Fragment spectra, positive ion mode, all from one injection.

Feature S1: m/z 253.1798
{253.1800, 100%}(precursor)  {221.1536, 78%}(C14H21O2+ loss of CH4O)  {202.0777, 33%}  {193.1587, 29%}(C13H21O+ loss of C2H4O2)  {175.1482, 25%}(C13H19+ loss of C2H6O3)  {203.1430, 25%}(C14H19O+ loss of CH6O2)  {179.1431, 18%}(C12H19O+ loss of C3H6O2)  {119.0855, 16%}(C9H11+ loss of C6H14O3)  {235.1691, 16%}(C15H23O2+ loss of H2O)  {95.0855, 16%}(C7H11+ loss of C8H14O3)  {137.0961, 15%}(C9H13O+ loss of C6H12O2)  {109.1012, 15%}(C8H13+ loss of C7H12O3)  {225.1851, 14%}(C14H25O2+ loss of CO)  {161.1326, 13%}(C12H17+ loss of C3H8O3)  {85.0648, 13%}(C5H9O+ loss of C10H16O2)  {133.1012, 12%}(C10H13+ loss of C5H12O3)  {123.0805, 11%}  {81.0699, 10%}(C6H9+ loss of C9H16O3)  {83.0855, 10%}(C6H11+ loss of C9H14O3)  {69.0699, 9%}(C5H9+ loss of C10H16O3)  {179.1068, 8%}(C11H15O2+ loss of C4H10O)  {57.0699, 8%}(C4H9+ loss of C11H16O3).
The ion is C15H25O3+. (p = 1.00). It comes off at 9.2 min.

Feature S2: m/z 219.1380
{219.1379, 100%}(precursor)  {177.1274, 55%}(C12H17O+ loss of C2H2O)  {202.0777, 42%}  {159.1169, 16%}(C12H15+ loss of C2H4O2)  {123.0804, 13%}  {173.1326, 13%}(C13H17+ loss of CH2O2)  {149.0961, 13%}(C10H13O+ loss of C4H6O)  {201.1273, 13%}(C14H17O+ loss of H2O)  {137.0961, 9%}(C9H13O+ loss of C5H6O)  {145.1010, 9%}(C11H13+ loss of C3H6O2)  {203.0818, 7%}  {131.0858, 6%}(C10H11+ loss of C4H8O2)  {159.0802, 6%}(C11H11O+ loss of C3H8O)  {177.0910, 6%}(C11H13O2+ loss of C3H6)  {191.1426, 6%}(C13H19O+ loss of CO)  {119.0854, 6%}(C9H11+ loss of C5H8O2)  {201.1642, 6%}  {121.1010, 5%}(C9H13+ loss of C5H6O2)  {95.0855, 5%}(C7H11+ loss of C7H8O2)  {133.1012, 5%}(C10H13+ loss of C4H6O2)  {191.1069, 5%}(C12H15O2+ loss of C2H4)  {109.0648, 4%}(C7H9O+ loss of C7H10O).
The ion is C14H19O2+. (p = 1.00). It comes off at 9.0 min.

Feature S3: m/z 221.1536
{221.1536, 100%}(precursor)  {175.1482, 56%}(C13H19+ loss of CH2O2)  {203.1431, 31%}(C14H19O+ loss of H2O)  {202.0777, 23%}  {119.0856, 19%}(C9H11+ loss of C5H10O2)  {133.1013, 17%}(C10H13+ loss of C4H8O2)  {193.1588, 15%}(C13H21O+ loss of CO)  {95.0855, 14%}(C7H11+ loss of C7H10O2)  {147.1170, 14%}(C11H15+ loss of C3H6O2)  {185.1327, 13%}(C14H17+ loss of 2 H2O)  {161.1326, 12%}(C12H17+ loss of C2H4O2)  {123.0805, 11%}  {161.0961, 11%}(C11H13O+ loss of C3H8O)  {81.0699, 11%}(C6H9+ loss of C8H12O2)  {137.0962, 10%}(C9H13O+ loss of C5H8O)  {121.1013, 8%}(C9H13+ loss of C5H8O2)  {107.0855, 7%}(C8H11+ loss of C6H10O2)  {105.0699, 7%}(C8H9+ loss of C6H12O2)  {109.0649, 7%}(C7H9O+ loss of C7H12O)  {93.0698, 7%}(C7H9+ loss of C7H12O2)  {109.1011, 6%}(C8H13+ loss of C6H8O2)  {165.0910, 6%}(C10H13O2+ loss of C4H8).
The ion is C14H21O2+. (p = 1.00). It comes off at 9.1 min.

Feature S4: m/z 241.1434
{167.1431, 100%}(C11H19O+ loss of C2H2O3)  {241.1435, 73%}(precursor)  {223.1328, 46%}(C13H19O3+ loss of H2O)  {202.0777, 41%}  {111.0440, 33%}(C6H7O2+ loss of C7H14O2)  {195.1380, 28%}(C12H19O2+ loss of CH2O2)  {149.1326, 20%}(C11H17+ loss of C2H4O4)  {205.1222, 16%}(C13H17O2+ loss of 2 H2O)  {177.1275, 13%}(C12H17O+ loss of CH2O2 + H2O)  {95.0855, 13%}(C7H11+ loss of C6H10O4)  {107.0855, 12%}(C8H11+ loss of C5H10O4)  {83.0490, 10%}(C5H7O+ loss of C8H14O3)  {159.1168, 10%}(C12H15+ loss of CH6O4)  {81.0699, 9%}(C6H9+ loss of C7H12O4)  {135.1167, 9%}(C10H15+ loss of C3H6O4)  {187.1117, 9%}(C13H15O+ loss of 3 H2O)  {93.0698, 9%}(C7H9+ loss of C6H12O4)  {145.1012, 8%}(C11H13+ loss of C2H8O4)  {121.1010, 8%}(C9H13+ loss of C4H8O4)  {203.0815, 6%}  {97.0649, 6%}(C6H9O+ loss of C7H12O3)  {163.1120, 6%}(C11H15O+ loss of C2H6O3).
The ion is C13H21O4+. Possibly formed in the source. (p = 0.97). It comes off at 9.0 min.

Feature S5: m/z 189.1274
{189.1273, 100%}(precursor)  {171.1168, 19%}(C13H15+ loss of H2O)  {133.1011, 9%}(C10H13+ loss of C3H4O)  {161.0961, 6%}(C11H13O+ loss of C2H4)  {145.1011, 6%}(C11H13+ loss of C2H4O)  {119.0855, 6%}(C9H11+ loss of C4H6O)  {147.1168, 6%}(C11H15+ loss of C2H2O)  {161.1325, 5%}(C12H17+ loss of CO)  {147.0805, 5%}(C10H11O+ loss of C3H6)  {105.0699, 5%}(C8H9+ loss of C5H8O)  {156.0932, 5%}(C12H12+•)  {143.0854, 4%}(C11H11+ loss of C2H6O)  {159.1168, 3%}(C12H15+ loss of CH2O)  {119.0491, 2%}(C8H7O+ loss of C5H10)  {174.1038, 2%}(C12H14O+•)  {171.0804, 2%}  {107.0854, 2%}(C8H11+ loss of C5H6O)  {95.0855, 2%}(C7H11+ loss of C6H6O)  {91.0543, 2%}(C7H7+ loss of C6H10O)  {69.0334, 2%}(C4H5O+ loss of C9H12)  {81.0698, 2%}(C6H9+ loss of C7H8O)  {133.0647, 1%}(C9H9O+ loss of C4H8).
The ion is C13H17O+. (p = 1.00). It comes off at 9.2 min.

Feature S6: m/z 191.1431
{191.1431, 100%}(precursor)  {173.1325, 16%}(C13H17+ loss of H2O)  {121.1012, 14%}(C9H13+ loss of C4H6O)  {149.0962, 13%}(C10H13O+ loss of C3H6)  {145.1012, 13%}(C11H13+ loss of C2H6O)  {131.0855, 11%}(C10H11+ loss of C3H8O)  {107.0855, 11%}(C8H11+ loss of C5H8O)  {135.1169, 10%}(C10H15+ loss of C3H4O)  {149.1325, 8%}(C11H17+ loss of C2H2O)  {135.0806, 8%}(C9H11O+ loss of C4H8)  {163.1114, 7%}(C11H15O+ loss of C2H4)  {173.0961, 7%}  {147.1171, 6%}(C11H15+ loss of C2H4O)  {133.1013, 6%}(C10H13+ loss of C3H6O)  {95.0856, 6%}(C7H11+ loss of C6H8O)  {163.0753, 5%}  {93.0697, 5%}(C7H9+ loss of C6H10O)  {121.0650, 5%}(C8H9O+ loss of C5H10)  {163.1483, 4%}(C12H19+ loss of CO)  {105.0699, 3%}(C8H9+ loss of C5H10O)  {69.0699, 3%}(C5H9+ loss of C8H10O)  {81.0698, 3%}(C6H9+ loss of C7H10O).
The ion is C13H19O+. (p = 1.00). It comes off at 9.2 min.

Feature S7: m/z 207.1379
{207.1379, 100%}(precursor)  {179.1431, 82%}(C12H19O+ loss of CO)  {202.0777, 31%}  {161.1326, 19%}(C12H17+ loss of CH2O2)  {147.1168, 17%}(C11H15+ loss of C2H4O2)  {189.1274, 15%}(C13H17O+ loss of H2O)  {133.1013, 14%}(C10H13+ loss of C3H6O2)  {119.0856, 12%}(C9H11+ loss of C4H8O2)  {179.1067, 12%}(C11H15O2+ loss of C2H4)  {165.0910, 11%}(C10H13O2+ loss of C3H6)  {147.0804, 10%}(C10H11O+ loss of C3H8O)  {95.0855, 9%}(C7H11+ loss of C6H8O2)  {189.1638, 8%}  {123.0806, 8%}  {107.0856, 7%}(C8H11+ loss of C5H8O2)  {121.1013, 7%}(C9H13+ loss of C4H6O2)  {105.0698, 7%}(C8H9+ loss of C5H10O2)  {109.1011, 7%}(C8H13+ loss of C5H6O2)  {165.1275, 7%}(C11H17O+ loss of C2H2O)  {149.0962, 6%}(C10H13O+ loss of C3H6O)  {161.0963, 6%}(C11H13O+ loss of C2H6O)  {81.0699, 6%}(C6H9+ loss of C7H10O2).
The ion is C13H19O2+. (p = 0.99). It comes off at 9.0 min.

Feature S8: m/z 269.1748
{269.1744, 100%}(precursor)  {139.0754, 65%}(C8H11O2+ loss of C7H14O2)  {202.0777, 63%}  {195.1380, 44%}(C12H19O2+ loss of C3H6O2)  {57.0699, 35%}(C4H9+)  {237.1485, 18%}(C14H21O3+ loss of CH4O)  {209.1537, 18%}(C13H21O2+ loss of C2H4O2)  {181.0860, 16%}(C10H13O3+ loss of C5H12O)  {83.0855, 14%}(C6H11+ loss of C9H14O4)  {109.1012, 13%}(C8H13+ loss of C7H12O4)  {125.0597, 13%}(C7H9O2+ loss of C8H16O2)  {219.1381, 13%}(C14H19O2+ loss of CH6O2)  {157.0495, 13%}(C7H9O4+ loss of C8H16)  {95.0854, 12%}(C7H11+ loss of C8H14O4)  {135.0806, 12%}(C9H11O+ loss of C6H14O3)  {195.1012, 11%}(C11H15O3+ loss of C4H10O)  {111.0440, 11%}(C6H7O2+ loss of C9H18O2)  {111.0803, 10%}(C7H11O+ loss of C8H14O3)  {203.0814, 10%}  {191.1433, 9%}(C13H19O+ loss of C2H6O3)  {97.1011, 9%}(C7H13+ loss of C8H12O4)  {107.0854, 9%}(C8H11+ loss of C7H14O4).
The ion is C15H25O4+. (p = 0.99). It comes off at 9.1 min.

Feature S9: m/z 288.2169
{221.1535, 100%}(C14H21O2+ loss of CH9NO2)  {202.0777, 89%}  {257.1747, 62%}(C14H25O4+ loss of CH5N)  {239.1640, 39%}(C14H23O3+ loss of CH7NO)  {271.1902, 30%}(C15H27O4+ loss of NH3)  {106.0862, 15%}  {175.1481, 14%}(C13H19+ loss of C2H11NO4)  {193.1586, 11%}(C13H21O+ loss of C2H9NO3)  {203.0825, 11%}  {253.1800, 11%}(C15H25O3+ loss of H2O + NH3)  {203.1427, 10%}(C14H19O+ loss of CH11NO3)  {88.0757, 7%}  {270.2785, 6%}  {211.1691, 6%}(C13H23O2+ loss of C2H7NO2)  {119.0854, 5%}(C9H11+ loss of C6H19NO4)  {185.1325, 4%}(C14H17+ loss of CH13NO4)  {95.0855, 4%}(C7H11+ loss of C8H19NO4)  {133.1010, 4%}(C10H13+ loss of C5H17NO4)  {83.0854, 4%}(C6H11+)  {135.1167, 4%}  {121.1010, 4%}  {69.0698, 3%}.
Likely formula C15H26O4 ([M+NH4]+, ion C15H30NO4+). (p = 0.97). It comes off at 9.1 min.
Ranked candidates for C15H26O4 [M+NH4]+: methyl 9-(4-methyl-5-oxooxolan-2-yl)nonanoate, COC(=O)CCCCCCCCC1CC(C)C(=O)O1 17%; none of these 83%

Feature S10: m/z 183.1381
{137.1325, 100%}(C10H17+ loss of CH2O2)  {81.0699, 86%}(C6H9+ loss of C5H10O2)  {95.0855, 59%}(C7H11+ loss of C4H8O2)  {183.1379, 45%}(precursor)  {165.1274, 30%}(C11H17O+ loss of H2O)  {67.0542, 19%}(C5H7+ loss of C6H12O2)  {123.0804, 17%}  {105.0334, 12%}  {147.1168, 11%}(C11H15+ loss of 2 H2O)  {69.0698, 10%}(C5H9+ loss of C6H10O2)  {113.9636, 8%}  {159.9691, 5%}  {109.1011, 5%}(C8H13+ loss of C3H6O2)  {137.0963, 4%}(C9H13O+ loss of C2H6O)  {131.9742, 4%}  {165.0911, 4%}  {123.1166, 4%}  {57.0335, 4%}  {109.0648, 3%}  {105.0697, 3%}  {107.0856, 3%}  {85.0647, 3%}.
The ion is C11H19O2+. (p = 1.00). It comes off at 8.9 min.

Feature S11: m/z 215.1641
{137.1326, 100%}(C10H17+ loss of C2H6O3)  {81.0699, 82%}(C6H9+ loss of C6H14O3)  {202.0777, 72%}  {95.0855, 56%}(C7H11+ loss of C5H12O3)  {165.1275, 42%}(C11H17O+ loss of CH6O2)  {183.1381, 30%}(C11H19O2+ loss of CH4O)  {201.1486, 23%}(C11H21O3+ loss of CH2)  {147.1169, 23%}(C11H15+ loss of CH8O3)  {67.0542, 19%}(C5H7+ loss of C7H16O3)  {187.1121, 14%}  {203.0836, 12%}  {155.1434, 11%}(C10H19O+ loss of C2H4O2)  {159.1168, 10%}  {173.1323, 9%}  {105.0701, 8%}(C8H9+ loss of C4H14O3)  {69.0698, 8%}(C5H9+ loss of C7H14O3)  {57.0335, 8%}(C3H5O+ loss of C9H18O2)  {123.0806, 8%}  {173.0963, 8%}  {119.0857, 7%}(C9H11+ loss of C3H12O3)  {165.0913, 7%}  {197.1327, 7%}.
Likely formula C12H22O3 ([M+H]+, ion C12H23O3+). (p = 0.95). It comes off at 9.1 min.

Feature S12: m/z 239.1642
{221.1536, 100%}(C14H21O2+ loss of H2O)  {239.1642, 56%}(precursor)  {123.0805, 11%}  {202.0777, 10%}  {95.0855, 9%}(C7H11+ loss of C7H12O3)  {175.1482, 8%}(C13H19+ loss of CH2O2 + H2O)  {207.1381, 6%}(C13H19O2+ loss of CH4O)  {193.1588, 6%}(C13H21O+ loss of CH2O2)  {203.1430, 6%}(C14H19O+ loss of 2 H2O)  {109.1012, 6%}(C8H13+ loss of C6H10O3)  {185.1324, 5%}(C14H17+ loss of 3 H2O)  {119.0855, 4%}(C9H11+ loss of C5H12O3)  {81.0699, 4%}  {137.0961, 4%}  {161.1326, 4%}  {165.1275, 4%}  {97.0648, 3%}  {121.1012, 3%}  {133.1013, 3%}  {83.0855, 3%}  {109.0648, 3%}  {135.1171, 3%}.
The ion is C14H23O3+. (p = 1.00) May be an in-source fragment of S9. It comes off at 9.1 min.

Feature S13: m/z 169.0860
{109.0648, 100%}(C7H9O+ loss of C2H4O2)  {169.0862, 54%}(precursor)  {123.0805, 49%}  {81.0699, 33%}(C6H9+ loss of C3H4O3)  {123.1168, 18%}  {109.1012, 16%}  {111.0440, 15%}(C6H7O2+ loss of C3H6O)  {127.0752, 14%}(C7H11O2+ loss of C2H2O)  {95.0855, 12%}(C7H11+ loss of C2H2O3)  {43.0178, 9%}(C2H3O+ loss of C7H10O2)  {151.1482, 9%}  {151.0754, 9%}(C9H11O2+ loss of H2O)  {141.0910, 9%}(C8H13O2+ loss of CO)  {69.0698, 6%}(C5H9+ loss of C4H4O3)  {154.0777, 6%}  {57.0335, 6%}(C3H5O+ loss of C6H8O2)  {137.0599, 5%}(C8H9O2+ loss of CH4O)  {99.0804, 5%}(C6H11O+ loss of C3H2O2)  {141.0700, 5%}  {151.1114, 5%}  {85.0648, 5%}(C5H9O+ loss of C4H4O2)  {113.0596, 5%}(C6H9O2+ loss of C3H4O).
Likely formula C9H12O3 ([M+H]+, ion C9H13O3+). (p = 0.75). It comes off at 8.9 min.

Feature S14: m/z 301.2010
{191.1430, 100%}(C13H19O+ loss of C3H10O4)  {173.1325, 92%}(C13H17+ loss of C3H12O5)  {223.1693, 80%}(C14H23O2+ loss of C2H6O3)  {202.0777, 47%}  {95.0855, 29%}(C7H11+)  {81.0699, 27%}(C6H9+)  {269.1746, 19%}(C15H25O4+ loss of CH4O)  {107.0856, 16%}(C8H11+ loss of C8H18O5)  {219.1379, 14%}(C14H19O2+ loss of C2H10O3)  {149.1325, 14%}(C11H17+ loss of C5H12O5)  {125.0598, 13%}(C7H9O2+ loss of C9H20O3)  {269.2674, 12%}  {175.1484, 12%}(C13H19+ loss of C3H10O5)  {237.1487, 11%}(C14H21O3+ loss of C2H8O2)  {139.0754, 11%}(C8H11O2+ loss of C8H18O3)  {109.1013, 10%}(C8H13+ loss of C8H16O5)  {147.1168, 10%}(C11H15+ loss of C5H14O5)  {283.1696, 10%}  {241.1222, 9%}  {241.1585, 9%}  {193.1588, 8%}(C13H21O+ loss of C3H8O4)  {93.0699, 7%}(C7H9+).
Likely formula C16H28O5 ([M+H]+, ion C16H29O5+). (p = 0.94). It comes off at 9.0 min.

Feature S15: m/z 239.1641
{239.1643, 100%}(precursor)  {197.1536, 44%}(C12H21O2+ loss of C2H2O)  {202.0777, 27%}  {151.1118, 27%}(C10H15O+ loss of C4H8O2)  {221.1536, 23%}(C14H21O2+ loss of H2O)  {95.0854, 9%}(C7H11+ loss of C7H12O3)  {211.1691, 8%}(C13H23O2+ loss of CO)  {161.1326, 8%}(C12H17+ loss of C2H6O3)  {123.0806, 8%}  {193.1587, 8%}(C13H21O+ loss of CH2O2)  {133.1012, 7%}(C10H13+ loss of C4H10O3)  {179.1428, 6%}(C12H19O+ loss of C2H4O2)  {109.1013, 6%}(C8H13+ loss of C6H10O3)  {207.1378, 6%}(C13H19O2+ loss of CH4O)  {81.0699, 6%}(C6H9+ loss of C8H14O3)  {121.1012, 5%}(C9H13+ loss of C5H10O3)  {203.0815, 5%}  {175.1484, 5%}(C13H19+ loss of CH2O2 + H2O)  {119.0856, 4%}(C9H11+ loss of C5H12O3)  {109.0648, 4%}(C7H9O+ loss of C7H14O2)  {83.0855, 4%}(C6H11+ loss of C8H12O3)  {113.0961, 4%}(C7H13O+ loss of C7H10O2).
The ion is C14H23O3+. (p = 1.00). It comes off at 9.3 min.

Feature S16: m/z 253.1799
{253.1794, 100%}(precursor)  {221.1535, 67%}(C14H21O2+ loss of CH4O)  {175.1481, 23%}(C13H19+ loss of C2H6O3)  {235.1692, 21%}(C15H23O2+ loss of H2O)  {193.1587, 19%}(C13H21O+ loss of C2H4O2)  {202.0777, 18%}  {225.1849, 16%}  {203.1431, 13%}(C14H19O+ loss of CH6O2)  {119.0855, 12%}(C9H11+ loss of C6H14O3)  {133.1012, 10%}(C10H13+ loss of C5H12O3)  {95.0855, 9%}(C7H11+ loss of C8H14O3)  {57.0335, 8%}(C3H5O+ loss of C12H20O2)  {81.0698, 8%}(C6H9+ loss of C9H16O3)  {135.1168, 8%}(C10H15+ loss of C5H10O3)  {107.0854, 7%}(C8H11+ loss of C7H14O3)  {123.0804, 7%}  {109.1012, 6%}(C8H13+ loss of C7H12O3)  {95.0491, 6%}(C6H7O+ loss of C9H18O2)  {93.0698, 5%}(C7H9+ loss of C8H16O3)  {161.1324, 5%}(C12H17+ loss of C3H8O3)  {147.1169, 5%}(C11H15+ loss of C4H10O3)  {137.0961, 5%}(C9H13O+ loss of C6H12O2).
Level 3: related to the [M+H]+ ion of Methyl jasmonate, CCC=CCC1C(=O)CCC1CC(=O)OC, with +C2H4 (+28.0313 Da). Ion C15H25O3+, neutral C15H24O3. The link is tentative. It comes off at 9.1 min.

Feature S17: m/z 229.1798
{151.1481, 100%}(C11H19+ loss of C2H6O3)  {202.0777, 62%}  {95.0854, 30%}(C7H11+ loss of C6H14O3)  {109.1011, 25%}(C8H13+ loss of C5H12O3)  {73.0647, 16%}(C4H9O+ loss of C9H16O2)  {215.1640, 14%}(C12H23O3+ loss of CH2)  {201.1270, 14%}  {81.0698, 14%}(C6H9+ loss of C7H16O3)  {169.1587, 13%}(C11H21O+ loss of C2H4O2)  {69.0698, 12%}(C5H9+ loss of C8H16O3)  {111.1167, 12%}(C8H15+ loss of C5H10O3)  {211.1124, 11%}  {203.0815, 10%}  {183.1165, 10%}  {161.1326, 9%}(C12H17+ loss of CH8O3)  {169.1012, 8%}  {83.0854, 8%}(C6H11+ loss of C7H14O3)  {96.0887, 7%}  {119.0855, 7%}(C9H11+ loss of C4H14O3)  {187.1116, 6%}  {176.1514, 5%}  {145.1011, 5%}(C11H13+ loss of C2H12O3).
Likely formula C13H24O3 ([M+H]+, ion C13H25O3+). (p = 0.93). It comes off at 9.1 min.

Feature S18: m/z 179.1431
{179.1430, 100%}(precursor)  {137.0961, 43%}(C9H13O+ loss of C3H6)  {133.1012, 29%}(C10H13+ loss of C2H6O)  {161.0962, 23%}  {95.0855, 21%}(C7H11+ loss of C5H8O)  {119.0855, 21%}(C9H11+ loss of C3H8O)  {161.1325, 19%}(C12H17+ loss of H2O)  {121.1011, 18%}(C9H13+ loss of C3H6O)  {151.1117, 15%}(C10H15O+ loss of C2H4)  {155.9748, 12%}  {81.0699, 12%}(C6H9+ loss of C6H10O)  {123.0804, 12%}  {109.1012, 12%}(C8H13+ loss of C4H6O)  {109.0647, 11%}(C7H9O+ loss of C5H10)  {107.0854, 10%}(C8H11+ loss of C4H8O)  {123.1167, 8%}(C9H15+ loss of C3H4O)  {105.0697, 8%}(C8H9+ loss of C4H10O)  {135.1168, 7%}(C10H15+ loss of C2H4O)  {43.0178, 7%}(C2H3O+ loss of C10H16)  {137.0599, 7%}  {121.0648, 7%}(C8H9O+ loss of C4H10)  {93.0698, 6%}(C7H9+ loss of C5H10O).
The ion is C12H19O+. (p = 1.00). It comes off at 9.3 min.

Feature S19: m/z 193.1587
{193.1587, 100%}(precursor)  {175.1482, 21%}(C13H19+ loss of H2O)  {133.1012, 13%}(C10H13+ loss of C3H8O)  {123.0804, 12%}  {95.0855, 11%}(C7H11+ loss of C6H10O)  {137.0961, 11%}(C9H13O+ loss of C4H8)  {147.1168, 11%}(C11H15+ loss of C2H6O)  {175.1117, 10%}  {151.1117, 9%}(C10H15O+ loss of C3H6)  {119.0854, 9%}(C9H11+ loss of C4H10O)  {109.1011, 8%}(C8H13+ loss of C5H8O)  {135.1169, 8%}(C10H15+ loss of C3H6O)  {81.0699, 6%}(C6H9+ loss of C7H12O)  {121.1011, 6%}(C9H13+ loss of C4H8O)  {105.0699, 5%}(C8H9+ loss of C5H12O)  {135.0805, 5%}(C9H11O+ loss of C4H10)  {123.1169, 5%}(C9H15+ loss of C4H6O)  {107.0854, 4%}(C8H11+ loss of C5H10O)  {151.0755, 3%}  {165.1273, 3%}(C11H17O+ loss of C2H4)  {133.0649, 3%}  {165.0910, 3%}.
The ion is C13H21O+. (p = 1.00). It comes off at 9.1 min.

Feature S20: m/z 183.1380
{123.0804, 100%}  {95.0854, 62%}(C7H11+ loss of C4H8O2)  {81.0698, 56%}(C6H9+ loss of C5H10O2)  {113.9636, 43%}  {183.1380, 42%}(precursor)  {155.1430, 42%}(C10H19O+ loss of CO)  {137.1325, 41%}(C10H17+ loss of CH2O2)  {105.0335, 40%}  {137.0961, 34%}(C9H13O+ loss of C2H6O)  {85.0648, 30%}(C5H9O+ loss of C6H10O)  {57.0335, 26%}(C3H5O+ loss of C8H14O)  {159.9691, 25%}  {109.1012, 21%}(C8H13+ loss of C3H6O2)  {165.0910, 21%}  {141.9583, 19%}  {111.0803, 18%}(C7H11O+ loss of C4H8O)  {57.0699, 18%}(C4H9+ loss of C7H10O2)  {131.9742, 18%}  {123.1168, 18%}(C9H15+ loss of C2H4O2)  {109.0648, 18%}(C7H9O+ loss of C4H10O)  {83.0491, 17%}(C5H7O+ loss of C6H12O)  {165.1274, 16%}(C11H17O+ loss of H2O).
The ion is C11H19O2+. (p = 0.99). It comes off at 9.1 min.

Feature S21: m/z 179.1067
{179.1067, 100%}(precursor)  {137.0961, 31%}(C9H13O+ loss of C2H2O)  {133.1012, 19%}(C10H13+ loss of CH2O2)  {161.0960, 16%}(C11H13O+ loss of H2O)  {161.1324, 15%}  {95.0854, 14%}(C7H11+ loss of C4H4O2)  {119.0855, 14%}(C9H11+ loss of C2H4O2)  {151.1117, 13%}(C10H15O+ loss of CO)  {121.1011, 11%}(C9H13+ loss of C2H2O2)  {109.1011, 9%}(C8H13+ loss of C3H2O2)  {81.0698, 9%}(C6H9+ loss of C5H6O2)  {107.0854, 8%}(C8H11+ loss of C3H4O2)  {123.0802, 8%}  {123.1167, 7%}(C9H15+ loss of C2O2)  {109.0646, 7%}(C7H9O+ loss of C4H6O)  {105.0697, 6%}(C8H9+ loss of C3H6O2)  {121.0646, 5%}(C8H9O+ loss of C3H6O)  {135.1168, 5%}(C10H15+ loss of CO2)  {93.0699, 5%}(C7H9+ loss of C4H6O2)  {155.9746, 4%}  {43.0178, 4%}(C2H3O+ loss of C9H12O)  {67.0543, 4%}(C5H7+ loss of C6H8O2).
Likely formula C11H14O2 ([M+H]+, ion C11H15O2+). Likely class: Organooxygen compounds. (p = 0.81). It comes off at 9.3 min.
Ranked candidates for C11H14O2 [M+H]+: 3-acetyl-2,4,4-trimethylcyclohexa-2,5-dien-1-one, CC(=O)C1=C(C)C(=O)C=CC1(C)C 16%; 2,6-dimethyl-6-(2-oxopropyl)cyclohexa-2,4-dien-1-one, CC(=O)CC1(C)C=CC=C(C)C1=O 10%; 5-acetyl-4,6,6-trimethylcyclohexa-2,4-dien-1-one, CC(=O)C1=C(C)C=CC(=O)C1(C)C 7%; none of these 67%

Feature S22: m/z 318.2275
{255.1590, 100%}(C14H23O4+ loss of C2H9NO)  {269.1747, 33%}(C15H25O4+ loss of CH7NO)  {237.1484, 25%}(C14H21O3+ loss of C2H11NO2)  {167.1431, 16%}(C11H19O+ loss of C5H13NO4)  {202.0777, 12%}  {106.0862, 8%}  {219.1381, 6%}(C14H19O2+ loss of C2H13NO3)  {209.1538, 4%}(C13H21O2+ loss of C3H11NO3)  {201.1274, 4%}  {107.0895, 4%}  {88.0757, 3%}  {241.1797, 3%}  {301.2007, 3%}  {108.0903, 2%}  {191.1430, 2%}  {149.1323, 2%}.
Likely formula C16H28O5 ([M+NH4]+, ion C16H32NO5+). (p = 0.95). It comes off at 9.2 min.
Ranked candidates for C16H28O5 [M+NH4]+: dimethyl 3-oxotetradecanedioate, COC(=O)CCCCCCCCCCC(=O)CC(=O)OC 33%; none of these 67%

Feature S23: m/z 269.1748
{195.1379, 100%}(C12H19O2+ loss of C3H6O2)  {269.1745, 26%}(precursor)  {109.1011, 10%}(C8H13+ loss of C7H12O4)  {139.0754, 9%}(C8H11O2+ loss of C7H14O2)  {193.1588, 9%}(C13H21O+ loss of C2H4O3)  {135.0805, 8%}(C9H11O+ loss of C6H14O3)  {202.0777, 8%}  {151.1482, 8%}(C11H19+ loss of C4H6O4)  {149.1325, 8%}(C11H17+ loss of C4H8O4)  {137.0961, 7%}(C9H13O+ loss of C6H12O3)  {191.1431, 7%}(C13H19O+ loss of C2H6O3)  {237.1486, 7%}(C14H21O3+ loss of CH4O)  {167.1431, 5%}(C11H19O+ loss of C4H6O3)  {73.0648, 4%}  {175.1483, 4%}  {57.0699, 3%}  {125.0959, 3%}  {95.0855, 2%}  {167.1065, 2%}.
The ion is C15H25O4+. Possibly formed in the source. (p = 1.00). It comes off at 9.2 min.

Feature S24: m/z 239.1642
{161.1326, 100%}(C12H17+ loss of C2H6O3)  {202.0777, 76%}  {239.1644, 67%}(precursor)  {207.1380, 54%}(C13H19O2+ loss of CH4O)  {221.1538, 31%}(C14H21O2+ loss of H2O)  {189.1275, 31%}(C13H17O+ loss of CH6O2)  {123.0805, 29%}  {179.1432, 23%}(C12H19O+ loss of C2H4O2)  {81.0699, 22%}(C6H9+ loss of C8H14O3)  {133.1012, 18%}(C10H13+ loss of C4H10O3)  {111.0441, 18%}(C6H7O2+ loss of C8H16O)  {109.1012, 17%}(C8H13+ loss of C6H10O3)  {109.0648, 14%}(C7H9O+ loss of C7H14O2)  {95.0854, 14%}(C7H11+ loss of C7H12O3)  {179.1070, 14%}(C11H15O2+ loss of C3H8O)  {119.0856, 13%}(C9H11+ loss of C5H12O3)  {203.0825, 13%}  {171.1171, 12%}(C13H15+ loss of CH8O3)  {97.0648, 11%}(C6H9O+ loss of C8H14O2)  {175.1484, 11%}(C13H19+ loss of CH2O2 + H2O)  {193.1587, 11%}(C13H21O+ loss of CH2O2)  {105.0697, 11%}(C8H9+ loss of C6H14O3).
The ion is C14H23O3+. (p = 1.00). It comes off at 9.2 min.

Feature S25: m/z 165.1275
{165.1274, 100%}(precursor)  {123.0805, 22%}  {137.0962, 22%}(C9H13O+ loss of C2H4)  {95.0855, 21%}(C7H11+ loss of C4H6O)  {109.1012, 20%}(C8H13+ loss of C3H4O)  {119.0856, 18%}(C9H11+ loss of C2H6O)  {147.0805, 17%}  {147.1168, 17%}(C11H15+ loss of H2O)  {81.0699, 14%}(C6H9+ loss of C5H8O)  {107.0854, 13%}(C8H11+ loss of C3H6O)  {123.1167, 11%}(C9H15+ loss of C2H2O)  {105.0699, 11%}(C8H9+ loss of C3H8O)  {121.1012, 10%}(C9H13+ loss of C2H4O)  {109.0648, 8%}(C7H9O+ loss of C4H8)  {93.0697, 8%}(C7H9+ loss of C4H8O)  {95.0491, 7%}(C6H7O+ loss of C5H10)  {91.0543, 5%}(C7H7+ loss of C4H10O)  {67.0541, 4%}(C5H7+ loss of C6H10O)  {71.0491, 4%}(C4H7O+ loss of C7H10)  {43.0178, 4%}(C2H3O+ loss of C9H14)  {137.1326, 3%}(C10H17+ loss of CO)  {79.0541, 2%}(C6H7+ loss of C5H10O).
The ion is C11H17O+. Likely class: Organooxygen compounds. (p = 1.00). It comes off at 9.0 min.

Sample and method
Listed for the study as a whole: Synechococcus, environmental samples
Mass spectrometer: Orbitrap Exploris 480
Material: DOM extract with low algal extract (5 ug)
Method: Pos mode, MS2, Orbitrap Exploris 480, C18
Data set: DOM Interlab Ring Trial LCMS - Lab 26
Repository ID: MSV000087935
